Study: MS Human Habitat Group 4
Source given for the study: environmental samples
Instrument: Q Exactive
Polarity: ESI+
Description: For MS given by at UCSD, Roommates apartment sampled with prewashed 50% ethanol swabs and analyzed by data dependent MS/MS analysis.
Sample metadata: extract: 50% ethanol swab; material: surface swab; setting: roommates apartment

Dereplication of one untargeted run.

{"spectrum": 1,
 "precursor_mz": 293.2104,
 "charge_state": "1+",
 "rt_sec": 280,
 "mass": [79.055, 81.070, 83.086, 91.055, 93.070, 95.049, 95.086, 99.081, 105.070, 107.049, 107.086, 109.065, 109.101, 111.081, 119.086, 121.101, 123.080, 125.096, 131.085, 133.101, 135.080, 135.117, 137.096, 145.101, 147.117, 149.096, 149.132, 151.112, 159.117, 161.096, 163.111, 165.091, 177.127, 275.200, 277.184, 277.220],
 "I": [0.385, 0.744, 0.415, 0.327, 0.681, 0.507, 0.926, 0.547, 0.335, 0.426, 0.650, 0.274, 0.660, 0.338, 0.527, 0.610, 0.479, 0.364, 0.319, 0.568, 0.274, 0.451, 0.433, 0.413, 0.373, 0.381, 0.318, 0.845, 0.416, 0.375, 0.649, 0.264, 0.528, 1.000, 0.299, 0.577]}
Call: Not annotated.

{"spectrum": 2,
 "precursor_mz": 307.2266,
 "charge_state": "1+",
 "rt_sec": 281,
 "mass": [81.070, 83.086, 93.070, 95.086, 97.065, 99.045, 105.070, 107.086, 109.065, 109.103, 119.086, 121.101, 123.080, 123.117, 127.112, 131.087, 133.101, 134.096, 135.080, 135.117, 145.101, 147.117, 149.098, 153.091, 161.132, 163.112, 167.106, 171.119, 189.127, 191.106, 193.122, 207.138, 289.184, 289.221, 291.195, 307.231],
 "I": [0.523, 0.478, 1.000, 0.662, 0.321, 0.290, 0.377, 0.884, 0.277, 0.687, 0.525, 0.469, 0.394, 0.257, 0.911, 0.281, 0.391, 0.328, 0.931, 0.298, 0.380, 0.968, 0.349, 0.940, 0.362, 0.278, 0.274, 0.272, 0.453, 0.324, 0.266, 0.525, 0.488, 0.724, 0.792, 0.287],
 "annotation": ["C6H9+", "C6H11+", "C7H9+", "C7H11+", "C6H9O+", "", "C8H9+", "C8H11+", "C7H9O+", "", "C9H11+", "C9H13+", "", "C9H15+", "C8H15O+", "", "", "", "C9H11O+", "C10H15+", "C11H13+", "C11H15+", "", "C9H13O2+", "C12H17+", "C11H15O+", "C10H15O2+", "", "C13H17O+", "C12H15O2+", "C12H17O2+", "C13H19O2+", "", "", "", "C19H31O3+ precursor"]}
Call: Likely formula C19H30O3 ([M+H]+, ion C19H31O3+).

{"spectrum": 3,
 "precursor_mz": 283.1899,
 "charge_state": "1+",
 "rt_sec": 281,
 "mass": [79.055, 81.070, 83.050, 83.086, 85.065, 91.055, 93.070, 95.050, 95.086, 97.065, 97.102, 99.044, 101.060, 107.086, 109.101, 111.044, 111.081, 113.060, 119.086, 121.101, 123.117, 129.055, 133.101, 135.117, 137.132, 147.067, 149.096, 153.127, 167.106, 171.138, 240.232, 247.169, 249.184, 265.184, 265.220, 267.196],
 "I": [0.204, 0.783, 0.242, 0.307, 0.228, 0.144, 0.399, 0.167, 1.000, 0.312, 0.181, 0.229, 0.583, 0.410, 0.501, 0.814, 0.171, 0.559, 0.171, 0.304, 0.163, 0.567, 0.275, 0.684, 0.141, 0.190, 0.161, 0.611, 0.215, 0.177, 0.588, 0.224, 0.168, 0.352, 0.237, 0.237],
 "annotation": ["C6H7+", "C6H9+", "C5H7O+", "C6H11+", "C5H9O+", "C7H7+", "C7H9+", "C6H7O+", "C7H11+", "C6H9O+", "C7H13+", "C5H7O2+", "C5H9O2+", "C8H11+", "C8H13+", "C6H7O2+", "C7H11O+", "C6H9O2+", "C9H11+", "C9H13+", "C9H15+", "C6H9O3+", "", "C10H15+", "C10H17+", "", "C10H13O+", "C10H17O+", "C10H15O2+", "C10H19O2+", "", "C16H23O2+ (2 H2O lost)", "", "", "", ""]}
Call: The ion is C16H27O4+.

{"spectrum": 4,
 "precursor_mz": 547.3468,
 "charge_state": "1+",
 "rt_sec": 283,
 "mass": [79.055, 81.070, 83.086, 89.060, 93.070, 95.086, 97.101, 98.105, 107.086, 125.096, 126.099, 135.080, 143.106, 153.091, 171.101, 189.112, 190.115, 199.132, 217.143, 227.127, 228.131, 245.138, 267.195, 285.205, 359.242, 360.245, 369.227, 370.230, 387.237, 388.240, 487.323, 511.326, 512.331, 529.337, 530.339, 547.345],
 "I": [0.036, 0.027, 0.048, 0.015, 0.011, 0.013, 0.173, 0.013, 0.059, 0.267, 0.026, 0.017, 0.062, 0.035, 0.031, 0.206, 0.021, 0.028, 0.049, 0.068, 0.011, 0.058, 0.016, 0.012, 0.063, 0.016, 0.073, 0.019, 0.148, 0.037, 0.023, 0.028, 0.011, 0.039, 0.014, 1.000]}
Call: No annotation.

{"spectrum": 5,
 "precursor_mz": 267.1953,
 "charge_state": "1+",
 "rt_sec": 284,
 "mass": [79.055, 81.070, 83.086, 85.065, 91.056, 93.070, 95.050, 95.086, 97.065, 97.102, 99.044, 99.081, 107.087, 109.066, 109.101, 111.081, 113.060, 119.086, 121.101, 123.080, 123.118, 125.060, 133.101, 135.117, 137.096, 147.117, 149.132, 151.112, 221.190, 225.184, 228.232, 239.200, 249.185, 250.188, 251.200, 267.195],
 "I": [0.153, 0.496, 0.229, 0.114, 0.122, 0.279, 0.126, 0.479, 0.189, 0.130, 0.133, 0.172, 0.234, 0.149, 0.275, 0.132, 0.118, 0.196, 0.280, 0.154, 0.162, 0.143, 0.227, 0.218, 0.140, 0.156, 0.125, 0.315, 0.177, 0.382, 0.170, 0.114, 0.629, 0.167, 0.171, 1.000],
 "annotation": ["C6H7+", "C6H9+", "C6H11+", "C5H9O+", "", "C7H9+", "C6H7O+", "C7H11+", "C6H9O+", "C7H13+", "C5H7O2+", "C6H11O+", "", "", "C8H13+", "C7H11O+", "C6H9O2+", "C9H11+", "C9H13+", "", "", "C7H9O2+", "", "C10H15+", "C9H13O+", "C11H15+", "C11H17+", "C10H15O+", "C15H25O+ (CH2O2 lost)", "C14H25O2+ (C2H2O lost)", "", "C15H27O2+ (CO lost)", "C16H25O2+ (H2O lost)", "", "", "C16H27O3+ precursor"]}
Call: The ion is C16H27O3+. May be an in-source fragment of 3.

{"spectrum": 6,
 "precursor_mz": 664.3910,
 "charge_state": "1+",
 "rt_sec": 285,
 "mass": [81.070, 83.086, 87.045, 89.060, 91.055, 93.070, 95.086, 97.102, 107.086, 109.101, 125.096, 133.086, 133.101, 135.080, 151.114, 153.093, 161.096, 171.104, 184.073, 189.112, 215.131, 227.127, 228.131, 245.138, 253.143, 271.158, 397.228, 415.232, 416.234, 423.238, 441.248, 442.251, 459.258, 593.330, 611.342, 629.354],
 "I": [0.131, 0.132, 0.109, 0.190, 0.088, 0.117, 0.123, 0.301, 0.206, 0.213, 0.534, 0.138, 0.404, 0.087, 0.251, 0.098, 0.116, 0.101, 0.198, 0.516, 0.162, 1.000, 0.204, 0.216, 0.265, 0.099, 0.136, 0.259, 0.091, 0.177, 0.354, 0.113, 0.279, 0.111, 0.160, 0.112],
 "annotation": ["C6H9+", "C6H11+", "C4H7O2+", "C4H9O2+", "C7H7+", "C7H9+", "C7H11+", "C7H13+", "C8H11+", "C8H13+", "", "", "", "C9H11O+", "", "", "C11H13O+", "C12H13N+•", "C9H12O4+•", "C9H17O4+", "C14H17NO+•", "C12H19O4+", "", "C12H21O5+", "C14H21O4+", "", "", "C21H35O8+", "", "", "C23H37O8+", "", "C23H39O9+", "", "C32H51O11+ (2 H2O + NH3 lost)", "C32H53O12+ (H2O + NH3 lost)"]}
Call: Likely formula C32H54O13 ([M+NH4]+, ion C32H58NO13+).

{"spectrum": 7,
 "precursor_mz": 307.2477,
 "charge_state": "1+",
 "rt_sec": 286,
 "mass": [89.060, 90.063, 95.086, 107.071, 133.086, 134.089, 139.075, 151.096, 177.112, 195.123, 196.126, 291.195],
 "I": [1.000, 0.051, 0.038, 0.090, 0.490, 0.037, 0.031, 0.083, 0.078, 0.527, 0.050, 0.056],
 "annotation": ["C4H9O2+", "", "", "C4H11O3+", "", "", "", "C6H15O4+", "C8H17O4+", "C8H19O5+", "", ""]}
Call: Likely formula C16H34O5 ([M+H]+, ion C16H35O5+). Class: Organooxygen compounds.
Structure candidates for C16H34O5 [M+H]+, most likely first: CCCCCCCCOCCOCCOCCOCCO 0.34 | something else 0.66

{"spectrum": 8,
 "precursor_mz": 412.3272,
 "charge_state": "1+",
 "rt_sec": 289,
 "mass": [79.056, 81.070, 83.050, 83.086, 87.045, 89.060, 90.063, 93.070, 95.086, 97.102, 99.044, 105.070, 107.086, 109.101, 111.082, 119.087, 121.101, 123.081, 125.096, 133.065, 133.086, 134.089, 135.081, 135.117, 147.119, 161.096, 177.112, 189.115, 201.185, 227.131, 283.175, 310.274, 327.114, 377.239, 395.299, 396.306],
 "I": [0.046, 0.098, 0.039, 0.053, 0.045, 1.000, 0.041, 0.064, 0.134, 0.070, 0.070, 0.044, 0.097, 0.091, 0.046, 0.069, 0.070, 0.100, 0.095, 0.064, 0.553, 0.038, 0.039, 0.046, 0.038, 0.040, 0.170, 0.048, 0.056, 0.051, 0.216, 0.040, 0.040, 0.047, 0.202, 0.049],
 "annotation": ["", "C6H9+", "", "C6H11+", "C4H7O2+", "C4H9O2+", "", "C7H9+", "C7H11+", "C7H13+", "C5H7O2+", "C8H9+", "C8H11+", "C8H13+", "", "", "C9H13+", "", "", "C9H9O+", "", "", "", "C10H15+", "", "", "C8H17O4+", "", "C12H25O2+", "", "C12H27O7+", "", "", "", "C20H43O7+ (NH3 lost)", ""]}
Call: Likely formula C20H42O7 ([M+NH4]+, ion C20H46NO7+).
Structure candidates for C20H42O7 [M+NH4]+, most likely first: CCCCCCCCOCCOCCOCCOCCOCCOCCO 0.38 | CCCCC(CC)COCCOCCOCCOCCOCCOCCO 0.04 | something else 0.58

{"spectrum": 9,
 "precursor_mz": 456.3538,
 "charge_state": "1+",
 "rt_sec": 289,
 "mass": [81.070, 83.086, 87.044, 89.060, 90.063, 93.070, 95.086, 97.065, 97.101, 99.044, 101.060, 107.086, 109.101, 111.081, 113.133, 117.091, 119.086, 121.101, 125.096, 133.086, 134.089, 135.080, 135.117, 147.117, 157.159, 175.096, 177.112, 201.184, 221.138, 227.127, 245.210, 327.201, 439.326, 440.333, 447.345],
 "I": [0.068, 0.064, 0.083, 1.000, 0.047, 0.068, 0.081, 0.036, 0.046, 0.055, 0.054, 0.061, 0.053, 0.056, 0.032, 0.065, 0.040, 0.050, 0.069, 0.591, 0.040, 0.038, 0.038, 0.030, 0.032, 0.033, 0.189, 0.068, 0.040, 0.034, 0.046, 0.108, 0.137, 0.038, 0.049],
 "annotation": ["C6H9+", "C6H11+", "C4H7O2+", "C4H9O2+", "", "C7H9+", "C7H11+", "", "C7H13+", "C5H7O2+", "C5H9O2+", "C8H11+", "C8H13+", "C7H11O+", "", "C6H13O2+", "C9H11+", "C9H13+", "", "", "", "", "", "", "", "", "C8H17O4+", "C12H25O2+", "", "", "", "C14H31O8+", "C22H47O8+ (NH3 lost)", "", ""]}
Call: Likely formula C22H46O8 ([M+NH4]+, ion C22H50NO8+).
Structure candidates for C22H46O8 [M+NH4]+, most likely first: CCCCCCCCOCCOCCOCCOCCOCCOCCOCCO 0.50 | CCCCC(CC)COCCOCCOCCOCCOCCOCCOCCO 0.07 | something else 0.43

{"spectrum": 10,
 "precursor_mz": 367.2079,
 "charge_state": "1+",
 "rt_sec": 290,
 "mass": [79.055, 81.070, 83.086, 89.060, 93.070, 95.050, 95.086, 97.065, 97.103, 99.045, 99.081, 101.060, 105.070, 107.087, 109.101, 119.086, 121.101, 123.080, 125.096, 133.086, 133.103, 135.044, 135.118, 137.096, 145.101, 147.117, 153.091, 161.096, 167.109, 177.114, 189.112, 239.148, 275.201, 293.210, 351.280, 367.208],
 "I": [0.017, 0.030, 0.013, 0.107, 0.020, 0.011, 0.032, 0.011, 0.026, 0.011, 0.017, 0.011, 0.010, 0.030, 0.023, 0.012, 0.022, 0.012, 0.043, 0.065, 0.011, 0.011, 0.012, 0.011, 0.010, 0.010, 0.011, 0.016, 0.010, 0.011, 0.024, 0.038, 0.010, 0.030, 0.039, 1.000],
 "annotation": ["C6H7+", "C6H9+", "C6H11+", "C4H9O2+", "C7H9+", "C6H7O+", "C7H11+", "C6H9O+", "", "", "C6H11O+", "C5H9O2+", "C8H9+", "", "C8H13+", "C9H11+", "C9H13+", "", "", "", "", "C8H7O2+", "", "C9H13O+", "C11H13+", "C11H15+", "C9H13O2+", "C11H13O+", "", "", "C9H17O4+", "", "C18H27O2+ (H5NaO4 lost)", "", "", "C18H32NaO6+ precursor"]}
Call: Likely formula C18H32O6 ([M+Na]+, ion C18H32NaO6+). Another ion of the same compound would help confirm this.

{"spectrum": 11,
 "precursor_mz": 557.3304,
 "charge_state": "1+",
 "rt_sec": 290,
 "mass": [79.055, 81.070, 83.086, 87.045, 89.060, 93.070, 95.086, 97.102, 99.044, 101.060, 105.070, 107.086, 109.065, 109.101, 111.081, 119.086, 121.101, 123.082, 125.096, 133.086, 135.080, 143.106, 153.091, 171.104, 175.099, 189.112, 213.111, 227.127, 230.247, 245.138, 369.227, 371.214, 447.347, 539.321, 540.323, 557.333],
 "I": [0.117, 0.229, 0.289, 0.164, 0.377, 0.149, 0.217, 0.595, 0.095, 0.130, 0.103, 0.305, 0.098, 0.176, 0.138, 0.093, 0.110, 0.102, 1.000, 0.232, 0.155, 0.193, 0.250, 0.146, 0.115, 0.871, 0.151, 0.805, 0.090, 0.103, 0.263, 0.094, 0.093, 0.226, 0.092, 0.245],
 "annotation": ["C6H7+", "C6H9+", "C6H11+", "C4H7O2+", "C4H9O2+", "C7H9+", "C7H11+", "C7H13+", "C5H7O2+", "C5H9O2+", "C8H9+", "C8H11+", "C7H9O+", "C8H13+", "C7H11O+", "C9H11+", "C9H13+", "", "", "", "C9H11O+", "C8H15O2+", "C9H13O2+", "", "", "C9H17O4+", "", "C12H19O4+", "", "C12H21O5+", "C20H33O6+", "", "", "C29H47O9+ (H2O lost)", "", "C29H49O10+ precursor"]}
Call: The ion is C29H49O10+. Another ion of the same compound would help confirm this.

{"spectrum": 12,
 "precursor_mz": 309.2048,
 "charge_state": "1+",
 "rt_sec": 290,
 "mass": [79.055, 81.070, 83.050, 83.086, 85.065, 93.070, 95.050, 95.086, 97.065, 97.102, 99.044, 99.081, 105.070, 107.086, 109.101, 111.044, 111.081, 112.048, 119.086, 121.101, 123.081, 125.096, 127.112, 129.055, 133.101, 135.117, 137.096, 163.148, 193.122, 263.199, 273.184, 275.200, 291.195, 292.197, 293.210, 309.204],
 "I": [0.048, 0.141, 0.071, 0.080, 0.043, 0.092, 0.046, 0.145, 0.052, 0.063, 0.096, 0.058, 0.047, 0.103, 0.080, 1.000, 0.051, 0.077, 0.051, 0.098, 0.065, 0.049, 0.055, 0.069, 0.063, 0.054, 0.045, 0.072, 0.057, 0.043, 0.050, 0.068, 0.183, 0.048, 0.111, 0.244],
 "annotation": ["C6H7+", "C6H9+", "C5H7O+", "C6H11+", "C5H9O+", "C7H9+", "C6H7O+", "C7H11+", "C6H9O+", "C7H13+", "C5H7O2+", "C6H11O+", "C8H9+", "C8H11+", "C8H13+", "C6H7O2+", "C7H11O+", "", "C9H11+", "C9H13+", "", "", "C8H15O+", "C6H9O3+", "", "C10H15+", "C9H13O+", "C12H19+", "C12H17O2+", "", "C18H25O2+ (2 H2O lost)", "", "C18H27O3+ (H2O lost)", "", "", "C18H29O4+ precursor"]}
Call: The ion is C18H29O4+.

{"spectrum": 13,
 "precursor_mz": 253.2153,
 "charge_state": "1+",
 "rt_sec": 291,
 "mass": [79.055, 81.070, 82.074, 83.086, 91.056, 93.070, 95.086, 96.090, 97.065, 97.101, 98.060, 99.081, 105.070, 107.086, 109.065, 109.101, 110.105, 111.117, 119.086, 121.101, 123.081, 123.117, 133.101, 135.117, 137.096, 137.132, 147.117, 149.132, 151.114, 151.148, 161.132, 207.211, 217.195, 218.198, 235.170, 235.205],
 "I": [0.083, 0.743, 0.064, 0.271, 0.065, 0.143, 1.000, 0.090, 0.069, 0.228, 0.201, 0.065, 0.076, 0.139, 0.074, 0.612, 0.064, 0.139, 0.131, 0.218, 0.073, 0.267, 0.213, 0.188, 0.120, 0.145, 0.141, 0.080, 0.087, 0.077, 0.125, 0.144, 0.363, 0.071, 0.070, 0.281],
 "annotation": ["C6H7+", "C6H9+", "", "C6H11+", "", "C7H9+", "C7H11+", "", "C6H9O+", "C7H13+", "", "C6H11O+", "C8H9+", "C8H11+", "C7H9O+", "C8H13+", "", "C8H15+", "C9H11+", "C9H13+", "", "C9H15+", "", "C10H15+", "C9H13O+", "C10H17+", "", "C11H17+", "", "C11H19+", "", "C15H27+ (CH2O2 lost)", "C16H25+ (2 H2O lost)", "", "", "C16H27O+ (H2O lost)"]}
Call: The ion is C16H29O2+.

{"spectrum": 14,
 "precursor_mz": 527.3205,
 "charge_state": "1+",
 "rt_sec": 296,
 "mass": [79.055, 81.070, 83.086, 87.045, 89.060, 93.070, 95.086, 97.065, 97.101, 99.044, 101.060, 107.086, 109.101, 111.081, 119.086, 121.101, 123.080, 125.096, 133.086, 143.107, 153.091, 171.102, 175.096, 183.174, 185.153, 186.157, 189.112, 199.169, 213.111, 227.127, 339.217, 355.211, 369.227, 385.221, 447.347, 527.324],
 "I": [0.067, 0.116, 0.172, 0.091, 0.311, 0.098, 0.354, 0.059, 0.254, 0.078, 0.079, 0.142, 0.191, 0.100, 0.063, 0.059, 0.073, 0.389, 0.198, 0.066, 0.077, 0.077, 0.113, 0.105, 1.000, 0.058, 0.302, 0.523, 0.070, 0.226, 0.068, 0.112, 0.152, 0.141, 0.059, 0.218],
 "annotation": ["C6H7+", "C6H9+", "C6H11+", "C4H7O2+", "C4H9O2+", "C7H9+", "C7H11+", "C6H9O+", "C7H13+", "C5H7O2+", "C5H9O2+", "C8H11+", "C8H13+", "C7H11O+", "C9H11+", "C9H13+", "", "", "", "C8H15O2+", "C9H13O2+", "C9H15O3+", "C8H15O4+", "C12H23O+", "C11H21O2+", "", "C9H17O4+", "C12H23O2+", "", "C12H19O4+", "C19H31O5+", "C19H31O6+", "C20H33O6+", "C20H33O7+", "", "C28H47O9+ precursor"]}
Call: Formula only (level 4): ion C28H47O9+; adduct uncertain.

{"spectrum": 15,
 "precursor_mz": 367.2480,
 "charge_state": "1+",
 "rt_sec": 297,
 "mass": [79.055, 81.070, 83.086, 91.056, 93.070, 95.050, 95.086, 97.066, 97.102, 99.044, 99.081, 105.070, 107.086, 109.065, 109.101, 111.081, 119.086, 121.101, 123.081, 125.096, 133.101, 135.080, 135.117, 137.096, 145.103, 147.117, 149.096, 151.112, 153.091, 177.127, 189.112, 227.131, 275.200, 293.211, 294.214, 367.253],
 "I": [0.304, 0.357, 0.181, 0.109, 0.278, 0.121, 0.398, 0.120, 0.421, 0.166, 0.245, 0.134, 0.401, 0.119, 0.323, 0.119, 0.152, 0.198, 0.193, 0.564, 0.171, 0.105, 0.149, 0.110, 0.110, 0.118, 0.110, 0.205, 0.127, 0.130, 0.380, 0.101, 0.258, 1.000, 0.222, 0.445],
 "annotation": ["C6H7+", "C6H9+", "C6H11+", "", "C7H9+", "C6H7O+", "C7H11+", "", "C7H13+", "", "", "C8H9+", "C8H11+", "C7H9O+", "C8H13+", "C7H11O+", "C9H11+", "C9H13+", "", "", "", "C9H11O+", "C10H15+", "C9H13O+", "", "C11H15+", "C10H13O+", "C10H15O+", "C9H13O2+", "C12H17O+", "", "", "C18H27O2+ (C3H8O3 lost)", "C18H29O3+ (C3H6O2 lost)", "", "C21H35O5+ precursor"]}
Call: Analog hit: FA 18:2;O3 | [M+H-H2O]+ | delta +56.0262 | +C3H4O. Ion formula C21H35O5+. The formula is firmer than the structure.

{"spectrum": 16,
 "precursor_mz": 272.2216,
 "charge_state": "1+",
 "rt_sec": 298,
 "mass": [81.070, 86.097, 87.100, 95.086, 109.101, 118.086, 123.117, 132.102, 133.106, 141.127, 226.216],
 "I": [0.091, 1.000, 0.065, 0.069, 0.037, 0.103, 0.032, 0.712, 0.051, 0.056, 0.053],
 "annotation": ["C6H9+", "C5H12N+", "", "C7H11+", "", "C5H12NO2+", "", "C6H14NO2+", "", "C9H17O+", "C14H28NO+ (CH2O2 lost)"]}
Call: Likely formula C15H29NO3 ([M+H]+, ion C15H30NO3+).
Structure candidates for C15H29NO3 [M+H]+, most likely first: Leu-C9:0, CCCCCCCCC(=O)NC(CC(C)C)C(=O)O (in silico) 0.12 | 4-methyl-2-(7-methyloctanoylamino)pentanoic acid, CC(C)CCCCCC(=O)NC(CC(C)C)C(=O)O 0.04 | something else 0.84

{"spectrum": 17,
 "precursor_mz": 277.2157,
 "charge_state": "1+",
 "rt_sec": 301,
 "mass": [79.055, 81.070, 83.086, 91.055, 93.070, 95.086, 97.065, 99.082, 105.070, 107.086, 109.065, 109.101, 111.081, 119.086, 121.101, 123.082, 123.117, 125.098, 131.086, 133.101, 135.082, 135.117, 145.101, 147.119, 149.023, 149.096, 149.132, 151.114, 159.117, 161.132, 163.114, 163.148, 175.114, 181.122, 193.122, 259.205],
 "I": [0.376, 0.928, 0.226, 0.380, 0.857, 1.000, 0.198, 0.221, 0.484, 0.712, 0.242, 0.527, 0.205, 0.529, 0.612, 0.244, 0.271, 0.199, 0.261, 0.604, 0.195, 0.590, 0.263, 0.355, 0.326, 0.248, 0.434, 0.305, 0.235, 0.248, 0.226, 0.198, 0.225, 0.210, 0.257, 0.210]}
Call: No confident match or formula.

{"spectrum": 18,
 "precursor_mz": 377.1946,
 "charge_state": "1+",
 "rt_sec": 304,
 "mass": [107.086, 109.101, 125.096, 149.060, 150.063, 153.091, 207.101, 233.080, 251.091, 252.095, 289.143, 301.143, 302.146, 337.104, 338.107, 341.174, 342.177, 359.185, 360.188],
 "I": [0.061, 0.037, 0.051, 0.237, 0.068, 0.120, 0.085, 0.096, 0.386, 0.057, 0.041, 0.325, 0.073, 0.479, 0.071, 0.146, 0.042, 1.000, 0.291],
 "annotation": ["C8H11+", "", "", "C9H9O2+", "", "C9H13O2+", "C12H15O3+", "C13H13O4+", "C13H15O5+", "", "C17H21O4+ (C4H8O2 lost)", "C18H21O4+ (C3H8O2 lost)", "", "", "", "C21H25O4+ (2 H2O lost)", "", "C21H27O5+ (H2O lost)", ""]}
Call: Likely formula C21H28O6 ([M+H]+, ion C21H29O6+).
